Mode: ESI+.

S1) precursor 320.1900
strong (>30%): 163.148 [C12H19+] 181.159 [C12H21O+] 303.162 [C15H27O4S+ (NH3 lost)] 83.086 [C6H11+] 77.006 [C2H5OS+] 94.032 [C2H8NOS+] 97.101 [C7H13+] 81.070 [C6H9+] 199.169 [C12H23O2+]
medium (5-30%): 107.086 [C8H11+] 171.120 [C10H19S+] 121.101 [C9H13+] 95.086 [C7H11+] 96.028 69.070 [C5H9+] 79.002 55.055 [C4H7+] 125.096 [C8H13O+]
Interpretation: Likely formula C15H29NO4S ([M+H]+, ion C15H30NO4S+). Class: Carboxylic acids and derivatives. It comes off at 241 s.
Structure candidates for C15H29NO4S [M+H]+, most likely first: CCCCCCCCCC(CC(=O)O)SCC(N)C(=O)O (in silico) (0.18); not listed (0.82)

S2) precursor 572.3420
strong (>30%): 343.264 [C23H35O2+]
medium (5-30%): 325.252 361.275 [C23H37O3+] 283.242 [C21H31+] 344.267 307.242 [C23H31+]
weak (<5%): 81.070 [C6H9+] 215.180 [C16H23+] 147.117 [C11H15+] 135.116 [C10H15+] 149.133 [C11H17+] 161.133 [C12H17+] 121.101 [C9H13+] 233.153 95.085 175.148 261.185 181.123
Interpretation: Likely formula C29H46O10 ([M+NH4]+, ion C29H50NO10+). Class: Steroids and steroid derivatives. It comes off at 246 s.
Structure candidates for C29H46O10 [M+NH4]+, most likely first: CC(CC(=O)O)C1CCC2C3C(O)CC4CC(OC5OC(C(=O)O)C(O)C(O)C5O)CCC4(C)C3CCC12C (0.11); CC(CC(=O)OC1OC(C(=O)O)C(O)C(O)C1O)C1CCC2C3C(O)CC4CC(O)CCC4(C)C3CCC12C (0.04); not listed (0.85)

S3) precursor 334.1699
strong (>30%): 118.032 [C4H8NOS+] 153.127 [C10H17O+] 146.027 [C5H8NO2S+] 228.142 [C12H22NOS+] 76.022 [C2H6NS+] 69.070 [C5H9+]
medium (5-30%): 83.086 [C6H11+] 55.018 [C3H3O+] 130.050 [C5H8NO3+] 288.163 [C14H26NO3S+ (CH2O2 lost)] 135.117 [C10H15+] 252.142 [C14H22NOS+ (CH6O4 lost)] 270.152 [C14H24NO2S+ (CH2O2 + H2O lost)] 84.044 [C4H6NO+] 107.086 [C8H11+] 246.152 [C12H24NO2S+ (C3H4O3 lost)] 95.086 [C7H11+] 275.129
Interpretation: Likely formula C15H27NO5S ([M+H]+, ion C15H28NO5S+). Class: Carboxylic acids and derivatives. It comes off at 245 s.
Structure candidates for C15H27NO5S [M+H]+, most likely first: CCCCCCCC(CC(=O)O)SCC(NC(C)=O)C(=O)O (in silico) (0.11); CCCCCCCC(O)CC(=O)SCC(NC(C)=O)C(=O)O (in silico) (0.04); not listed (0.85)

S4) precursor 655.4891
strong (>30%): 328.248 [C18H34NO4+] 85.029 [C4H5O2+]
medium (5-30%): 269.175 [C15H25O4+] 60.081 [C3H10N+] 329.251
weak (<5%): 144.102 83.086 149.133
Interpretation: Composition C36H67N2O8+; not identified further. Class: Fatty Acyls. It comes off at 244 s.

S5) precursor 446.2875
strong (>30%): 371.258 [C24H35O3+ (C2H5NO2 lost)] 353.248 [C24H33O2+ (C2H7NO3 lost)] 328.248 [C18H34NO4+] 446.290 [C26H40NO5+ (precursor)] 85.029 [C4H5O2+] 335.237 [C24H31O+] 307.242 [C23H31+] 235.169 [C15H23O2+] 329.251
medium (5-30%): 95.086 [C7H11+] 109.101 [C8H13+] 189.164 [C14H21+] 243.138 [C16H19O2+] 193.123 [C12H17O2+] 81.070 [C6H9+] 107.086 [C8H11+] 159.117 [C12H15+] 428.280 [C26H38NO4+ (H2O lost)]
Interpretation: Composition C26H40NO5+; not identified further. It comes off at 242 s.
Structure candidates for C26H39NO5 [M+H]+, most likely first: CC(CCC(=O)NCC(=O)O)C1CCC2C3CCC4CC(O)CCC4(C)C3=CC(=O)C12C (in silico) (0.08); CC(CCC(=O)NCC(=O)O)C1CCC2C3C(=O)C=C4CC(O)CCC4(C)C3CCC12C (0.03); not listed (0.89)

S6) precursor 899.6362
strong (>30%): 414.301 [C26H40NO3+]
medium (5-30%): 432.311 [C26H42NO4+] 339.269 [C24H35O+] 76.040 [C2H6NO2+] 321.258 [C24H33+] 415.304 215.180 [C16H23+] 158.081 [C7H12NO3+] 201.164 [C15H21+]
weak (<5%): 135.117 147.117 149.133 243.211 161.132 229.196 433.315 121.101 448.306
Interpretation: Composition C52H87N2O10+; not identified further. It comes off at 247 s.
Structure candidates for C26H43NO5 [2M+H]+, most likely first: glycodeoxycholic acid, CC(CCC(=O)NCC(=O)O)C1CCC2C3CCC4CC(O)CCC4(C)C3CC(O)C12C (0.30); Glycoursodeoxycholic acid, CC(CCC(=O)NCC(=O)O)C1CCC2C3C(O)CC4CC(O)CCC4(C)C3CCC12C (0.29); Glycohyodeoxycholic acid, CC(CCC(=O)NCC(=O)O)C1CCC2C3CC(O)C4CC(O)CCC4(C)C3CCC12C (0.04); not listed (0.37)

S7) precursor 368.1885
strong (>30%): 368.190 [C19H30NO4S+ (precursor)] 132.011 [C4H6NO2S+] 308.167 [C17H26NO2S+ (C2H4O2 lost)] 116.071 [C5H10NO2+]
medium (5-30%): 322.183 [C18H28NO2S+ (CH2O2 lost)] 122.027 [C3H8NO2S+] 79.054 [C6H7+] 187.148 [C14H19+] 131.086 [C10H11+] 93.070 [C7H9+] 91.054 [C7H7+] 95.086 [C7H11+] 117.070 [C9H9+] 67.055 [C5H7+] 119.086 [C9H11+] 105.070 [C8H9+] 81.070 [C6H9+] 145.101 [C11H13+]
Interpretation: Likely formula C19H29NO4S ([M+H]+, ion C19H30NO4S+). It comes off at 242 s.

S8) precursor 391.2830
strong (>30%): 309.257 [C23H33+ (CH6O4 lost)] 149.023 [C8H5O3+] 355.263 [C24H35O2+ (2 H2O lost)] 145.101 [C11H13+]
medium (5-30%): 373.274 [C24H37O3+ (H2O lost)] 337.253 [C24H33O+ (3 H2O lost)] 149.133 [C11H17+] 71.086 [C5H11+] 215.180 [C16H23+] 213.164 [C16H21+] 310.259 199.148 [C15H19+] 107.085 [C8H11+] 167.034 [C8H7O4+] 201.164 [C15H21+] 147.117 [C11H15+] 57.070 [C4H9+] 159.117 [C12H15+]
Interpretation: Composition C24H39O4+; not identified further. Class: Steroids and steroid derivatives. It comes off at 242 s.

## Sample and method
Organism: Homo sapiens
Mass spectrometer: Q Exactive
Preparation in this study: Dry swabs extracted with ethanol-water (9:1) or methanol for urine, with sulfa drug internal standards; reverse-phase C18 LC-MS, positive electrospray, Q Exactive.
Run details: material: urine; extract: methanol; clinical group: healthy; method: C18 positive ESI, Q Exactive
Project: Amerindians UrbanizationGradient
